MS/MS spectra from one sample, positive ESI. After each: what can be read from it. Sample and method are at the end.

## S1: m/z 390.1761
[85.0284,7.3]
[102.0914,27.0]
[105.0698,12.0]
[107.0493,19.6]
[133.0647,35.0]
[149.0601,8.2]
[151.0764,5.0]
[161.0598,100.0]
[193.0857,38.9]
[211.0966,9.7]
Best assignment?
Composition C17H28NO9+; not identified further. Class: Organooxygen compounds. Observed at 122 s.
Peak assignments: m/z 211.0966 C11H15O4+ | m/z 193.0857 C11H13O3+ | m/z 161.0598 C10H9O2+ | m/z 149.0601 C9H9O2+ | m/z 133.0647 C9H9O+ | m/z 107.0493 C7H7O+ | m/z 105.0698 C8H9+ | m/z 85.0284 C4H5O2+

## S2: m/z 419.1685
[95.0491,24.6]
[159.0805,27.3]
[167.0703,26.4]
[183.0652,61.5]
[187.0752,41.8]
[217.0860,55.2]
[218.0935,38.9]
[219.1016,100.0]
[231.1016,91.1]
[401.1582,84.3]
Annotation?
Likely formula C22H26O8 ([M+H]+, ion C22H27O8+). Observed at 204 s.
Peak assignments: m/z 401.1582 C22H25O7+ | m/z 231.1016 C14H15O3+ | m/z 219.1016 C13H15O3+ | m/z 218.0935 C13H14O3+• | m/z 217.0860 C13H13O3+ | m/z 187.0752 C12H11O2+ | m/z 183.0652 C9H11O4+ | m/z 167.0703 C9H11O3+ | m/z 159.0805 C11H11O+ | m/z 95.0491 C6H7O+
Possible structures for C22H26O8 [M+H]+ (probability): syringaresinol, COc1cc(C2OCC3C(c4cc(OC)c(O)c(OC)c4)OCC23)cc(OC)c1O 30% | COc1cc2c(c(OC)c1O)C1c3c(cc(OC)c(O)c3OC)OCC(C2)C1CO 8% | COc1cc2c(c(OC)c1O)OCC1Cc3cc(OC)c(O)c(OC)c3C2C1CO 4% | other 58%

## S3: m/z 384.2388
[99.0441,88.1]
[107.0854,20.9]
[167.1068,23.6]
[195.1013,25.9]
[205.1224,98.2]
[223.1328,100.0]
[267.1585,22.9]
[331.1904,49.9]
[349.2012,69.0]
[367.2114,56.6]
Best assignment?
Likely formula C20H30O6 ([M+NH4]+, ion C20H34NO6+). Observed at 265 s.
Peak assignments: m/z 367.2114 C20H31O6+ | m/z 349.2012 C20H29O5+ | m/z 331.1904 C20H27O4+ | m/z 267.1585 C15H23O4+ | m/z 223.1328 C13H19O3+ | m/z 205.1224 C13H17O2+ | m/z 195.1013 C11H15O3+ | m/z 167.1068 C10H15O2+ | m/z 107.0854 C8H11+ | m/z 99.0441 C5H7O2+

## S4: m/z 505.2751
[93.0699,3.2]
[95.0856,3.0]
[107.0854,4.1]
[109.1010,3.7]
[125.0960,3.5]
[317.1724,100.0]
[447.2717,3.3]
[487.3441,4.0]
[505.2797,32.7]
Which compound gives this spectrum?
Likely formula C26H42O8 ([M+Na]+, ion C26H42NaO8+). Observed at 309 s.
Peak assignments: m/z 505.2797 precursor | m/z 317.1724 C17H26NaO4+ | m/z 107.0854 C8H11+

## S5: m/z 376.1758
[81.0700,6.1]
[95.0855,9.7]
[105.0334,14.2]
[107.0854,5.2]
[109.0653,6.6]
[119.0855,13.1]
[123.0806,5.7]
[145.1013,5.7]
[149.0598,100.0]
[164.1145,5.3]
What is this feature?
Composition C20H26NO6+; not identified further. Class: Benzene and substituted derivatives. Observed at 329 s.
Peak assignments: m/z 149.0598 C9H9O2+ | m/z 145.1013 C11H13+ | m/z 119.0855 C9H11+ | m/z 109.0653 C7H9O+ | m/z 107.0854 C8H11+ | m/z 105.0334 C7H5O+ | m/z 95.0855 C7H11+ | m/z 81.0700 C6H9+

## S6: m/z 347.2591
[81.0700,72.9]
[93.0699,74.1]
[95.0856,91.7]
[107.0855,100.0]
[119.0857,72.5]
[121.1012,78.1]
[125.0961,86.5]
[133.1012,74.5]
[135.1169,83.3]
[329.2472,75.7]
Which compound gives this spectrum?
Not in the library, but it fragments like Dihydrotestosterone (CC12CCC3C(CCC4CC(=O)CCC43C)C1CCC2O) offset by +56.0262 = +C3H4O. So [M+H]+ of C22H34O3. The formula is firmer than the structure. Observed at 344 s.
Peak assignments: m/z 329.2472 C22H33O2+ | m/z 135.1169 C10H15+ | m/z 133.1012 C10H13+ | m/z 119.0857 C9H11+ | m/z 107.0855 C8H11+ | m/z 95.0856 C7H11+ | m/z 93.0699 C7H9+ | m/z 81.0700 C6H9+

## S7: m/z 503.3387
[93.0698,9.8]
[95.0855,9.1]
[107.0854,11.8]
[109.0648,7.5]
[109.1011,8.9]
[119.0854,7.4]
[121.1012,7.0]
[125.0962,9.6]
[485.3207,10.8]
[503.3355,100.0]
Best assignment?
Composition C30H47O6+; not identified further. Observed at 355 s.
Peak assignments: m/z 503.3355 precursor | m/z 119.0854 C9H11+ | m/z 109.1011 C8H13+ | m/z 109.0648 C7H9O+ | m/z 107.0854 C8H11+ | m/z 95.0855 C7H11+ | m/z 93.0698 C7H9+

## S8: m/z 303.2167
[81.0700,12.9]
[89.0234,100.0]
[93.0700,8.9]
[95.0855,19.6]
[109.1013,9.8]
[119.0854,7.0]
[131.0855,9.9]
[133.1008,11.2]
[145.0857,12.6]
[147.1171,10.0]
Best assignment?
Likely formula C16H30O5 ([M+H]+, ion C16H31O5+). Observed at 404 s.
Peak assignments: m/z 147.1171 C11H15+ | m/z 145.0857 C7H13O3+ | m/z 133.1008 C10H13+ | m/z 131.0855 C10H11+ | m/z 119.0854 C9H11+ | m/z 109.1013 C8H13+ | m/z 95.0855 C7H11+ | m/z 93.0700 C7H9+ | m/z 89.0234 C3H5O3+ | m/z 81.0700 C6H9+

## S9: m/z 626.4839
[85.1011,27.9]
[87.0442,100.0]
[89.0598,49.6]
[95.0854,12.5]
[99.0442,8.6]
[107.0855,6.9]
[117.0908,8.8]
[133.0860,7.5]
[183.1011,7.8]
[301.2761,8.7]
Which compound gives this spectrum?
Likely formula C32H64O10 ([M+NH4]+, ion C32H68NO10+). Observed at 464 s.
Peak assignments: m/z 183.1011 C10H15O3+ | m/z 133.0860 C6H13O3+ | m/z 117.0908 C6H13O2+ | m/z 107.0855 C8H11+ | m/z 99.0442 C5H7O2+ | m/z 95.0854 C7H11+ | m/z 89.0598 C4H9O2+ | m/z 87.0442 C4H7O2+ | m/z 85.1011 C6H13+
Possible structures for C32H64O10 [M+NH4]+ (probability): C=COCCOCCOCCOCCOCCOCCOCCOCCOCCOCCCCCCCCCCCC 5% | CCCCCCCCCCCCCCOCCOCCOCCOCCOCCOCCOCCOCCOC(C)=O (in silico) 5% | other 90%

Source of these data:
Source given for the study: Homo sapiens
Mass spectrometer: Q Exactive
Setting: house
Material: surface swab
Extract: ethanol
Study: Homechem LCMS data
MassIVE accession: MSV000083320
